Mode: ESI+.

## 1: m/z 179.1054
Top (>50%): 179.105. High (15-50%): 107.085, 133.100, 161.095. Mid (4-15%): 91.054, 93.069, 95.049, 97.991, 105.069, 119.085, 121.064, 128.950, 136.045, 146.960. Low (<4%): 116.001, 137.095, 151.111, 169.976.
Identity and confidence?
Ion formula C11H15O2+; adduct and structure open. It comes off at 4.7 min.
Peak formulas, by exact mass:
- 179.105 = C11H15O2+ precursor
- 161.095 = C11H13O+ (H2O lost)
- 151.111 = C10H15O+ (CO lost)
- 137.095 = C9H13O+ (C2H2O lost)
- 133.100 = C10H13+ (CH2O2 lost)
- 121.064 = C8H9O+ (C3H6O lost)
- 119.085 = C9H11+ (C2H4O2 lost)
- 107.085 = C8H11+ (C3H4O2 lost)
- 105.069 = C8H9+ (C3H6O2 lost)
- 95.049 = C6H7O+ (C5H8O lost)
- 93.069 = C7H9+ (C4H6O2 lost)
- 91.054 = C7H7+ (C4H8O2 lost)

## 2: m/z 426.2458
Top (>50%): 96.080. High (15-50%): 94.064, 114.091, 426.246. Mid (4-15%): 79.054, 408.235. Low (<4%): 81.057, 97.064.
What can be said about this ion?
Best ion formula, uncertain: C22H36NO7+. Another ion of the same compound would help confirm this. It comes off at 4.8 min.
Peak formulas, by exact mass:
- 426.246 = C22H36NO7+ precursor
- 408.235 = C22H34NO6+ (H2O lost)
- 114.091 = C6H12NO+
- 96.080 = C6H10N+
- 94.064 = C6H8N+
- 79.054 = C6H7+

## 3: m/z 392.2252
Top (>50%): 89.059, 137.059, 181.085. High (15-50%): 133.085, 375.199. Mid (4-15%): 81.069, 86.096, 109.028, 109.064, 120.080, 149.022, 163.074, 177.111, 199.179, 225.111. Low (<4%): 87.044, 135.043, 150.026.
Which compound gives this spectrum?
Ion formula C18H34NO8+; adduct and structure open. Class: Phenol ethers. It comes off at 4.8 min.
Peak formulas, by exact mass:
- 375.199 = C18H31O8+ (NH3 lost)
- 181.085 = C10H13O3+
- 177.111 = C8H17O4+
- 163.074 = C10H11O2+
- 149.022 = C8H5O3+
- 137.059 = C8H9O2+
- 133.085 = C6H13O3+
- 109.064 = C7H9O+
- 109.028 = C6H5O2+
- 89.059 = C4H9O2+
- 81.069 = C6H9+

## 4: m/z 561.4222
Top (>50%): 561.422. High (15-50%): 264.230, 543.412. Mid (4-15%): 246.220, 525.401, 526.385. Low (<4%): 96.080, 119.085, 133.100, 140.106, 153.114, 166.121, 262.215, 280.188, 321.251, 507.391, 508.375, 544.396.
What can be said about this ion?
Ion formula C33H57N2O5+; adduct and structure open. It comes off at 4.8 min.
Peak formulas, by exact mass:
- 561.422 = C33H57N2O5+ precursor
- 543.412 = C33H55N2O4+ (H2O lost)
- 526.385 = C33H52NO4+ (H2O + NH3 lost)
- 525.401 = C33H53N2O3+ (2 H2O lost)
- 508.375 = C33H50NO3+ (2 H2O + NH3 lost)
- 507.391 = C33H51N2O2+ (3 H2O lost)
- 321.251 = C19H33N2O2+
- 264.230 = C17H30NO+
- 262.215 = C17H28NO+
- 246.220 = C17H28N+
- 166.121 = C10H16NO+
- 140.106 = C8H14NO+
- 133.100 = C10H13+
- 119.085 = C9H11+
- 96.080 = C6H10N+

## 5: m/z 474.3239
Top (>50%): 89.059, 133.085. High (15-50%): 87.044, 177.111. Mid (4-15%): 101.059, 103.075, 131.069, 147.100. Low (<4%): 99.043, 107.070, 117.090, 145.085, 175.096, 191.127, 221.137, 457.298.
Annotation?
C21H48NO10+; most likely C21H44O10 as [M+NH4]+. No structure assigned. It comes off at 4.9 min.
Peak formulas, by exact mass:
- 177.111 = C8H17O4+
- 147.100 = C7H15O3+
- 133.085 = C6H13O3+
- 131.069 = C6H11O3+
- 103.075 = C5H11O2+
- 101.059 = C5H9O2+
- 89.059 = C4H9O2+
- 87.044 = C4H7O2+
Possible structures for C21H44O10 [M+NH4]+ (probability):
- CCOCCOCCOCCOCCOCCOCCOCCOCCOCCOC, p=0.12
- something else, p=0.88

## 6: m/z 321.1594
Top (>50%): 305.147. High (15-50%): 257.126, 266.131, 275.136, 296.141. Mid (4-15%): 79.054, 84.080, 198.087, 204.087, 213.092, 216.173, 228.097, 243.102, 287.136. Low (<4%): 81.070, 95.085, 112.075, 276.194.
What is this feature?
Unknown. It comes off at 5.0 min.

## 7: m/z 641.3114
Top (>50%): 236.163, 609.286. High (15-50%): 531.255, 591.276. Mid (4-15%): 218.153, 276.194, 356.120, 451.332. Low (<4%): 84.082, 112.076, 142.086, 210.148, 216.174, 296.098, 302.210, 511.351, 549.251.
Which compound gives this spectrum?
No confident match or formula. It comes off at 5.0 min.

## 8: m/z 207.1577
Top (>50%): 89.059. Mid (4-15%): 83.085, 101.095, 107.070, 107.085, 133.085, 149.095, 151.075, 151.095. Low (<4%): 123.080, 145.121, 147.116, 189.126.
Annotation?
[M+H]+ of C10H22O4: Triethylene glycol monobutyl ether, CCCCOCCOCCOCCO. It comes off at 5.0 min.
Peak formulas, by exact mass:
- 151.095 = C6H15O4+ (C4H8 lost)
- 133.085 = C6H13O3+ (C4H10O lost)
- 107.085 = C8H11+
- 107.070 = C4H11O3+
- 101.095 = C6H13O+
- 89.059 = C4H9O2+
- 83.085 = C6H11+
Possible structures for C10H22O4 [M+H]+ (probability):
- Triethylene glycol monobutyl ether, CCCCOCCOCCOCCO, p=0.96
- something else, p=0.04

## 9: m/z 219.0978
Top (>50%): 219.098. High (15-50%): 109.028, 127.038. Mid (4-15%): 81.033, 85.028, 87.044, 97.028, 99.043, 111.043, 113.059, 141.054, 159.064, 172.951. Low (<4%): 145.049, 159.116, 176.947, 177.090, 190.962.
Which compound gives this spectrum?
Ion formula C11H16NaO3+; adduct and structure open. Another ion of the same compound would help confirm this. It comes off at 5.1 min.
Peak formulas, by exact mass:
- 219.098 = C11H16NaO3+ precursor
- 177.090 = C11H13O2+ (H3NaO lost)
- 141.054 = C7H9O3+ (C4H7Na lost)
- 127.038 = C6H7O3+ (C5H9Na lost)
- 113.059 = C6H9O2+
- 111.043 = C6H7O2+
- 109.028 = C6H5O2+
- 99.043 = C5H7O2+
- 97.028 = C5H5O2+
- 87.044 = C4H7O2+
- 85.028 = C4H5O2+
- 81.033 = C5H5O+

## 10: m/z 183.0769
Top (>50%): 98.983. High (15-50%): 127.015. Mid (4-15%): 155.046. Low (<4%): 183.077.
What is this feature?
[M+H]+ of C6H15O4P: Triethyl phosphate, CCOP(=O)(OCC)OCC. It comes off at 5.1 min.
Peak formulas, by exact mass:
- 183.077 = C6H16O4P+ precursor
- 155.046 = C4H12O4P+ (C2H4 lost)
- 127.015 = C2H8O4P+ (C4H8 lost)
- 98.983 = H4O4P+ (C6H12 lost)
Possible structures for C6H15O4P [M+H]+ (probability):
- Triethyl phosphate, CCOP(=O)(OCC)OCC, p=0.98
- something else, p=0.02

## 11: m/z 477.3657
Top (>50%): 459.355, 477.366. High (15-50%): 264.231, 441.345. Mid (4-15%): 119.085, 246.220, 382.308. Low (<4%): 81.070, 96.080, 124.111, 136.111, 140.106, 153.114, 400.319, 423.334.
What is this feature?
C28H49N2O4+; most likely C28H48N2O4 as [M+H]+. No structure assigned. It comes off at 5.1 min.
Peak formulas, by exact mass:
- 477.366 = C28H49N2O4+ precursor
- 459.355 = C28H47N2O3+ (H2O lost)
- 441.345 = C28H45N2O2+ (2 H2O lost)
- 382.308 = C26H40NO+ (C2H9NO3 lost)
- 264.231 = C17H30NO+
- 246.220 = C17H28N+
- 136.111 = C9H14N+
- 119.085 = C9H11+

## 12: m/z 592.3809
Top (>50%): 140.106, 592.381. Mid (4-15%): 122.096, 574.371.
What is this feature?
Ion formula C33H54NO8+; adduct and structure open. It comes off at 5.2 min.
Peak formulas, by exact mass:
- 592.381 = C33H54NO8+ precursor
- 574.371 = C33H52NO7+ (H2O lost)
- 140.106 = C8H14NO+
- 122.096 = C8H12N+

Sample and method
Source given for the study: environmental samples
Mass spectrometer: Q Exactive
Study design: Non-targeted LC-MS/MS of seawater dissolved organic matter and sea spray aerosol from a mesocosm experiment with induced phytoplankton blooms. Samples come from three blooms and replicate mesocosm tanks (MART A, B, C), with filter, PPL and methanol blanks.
Setting: BEAST 2018 mesocosm experiment
Bloom: 3
Material: sea spray aerosol
Project: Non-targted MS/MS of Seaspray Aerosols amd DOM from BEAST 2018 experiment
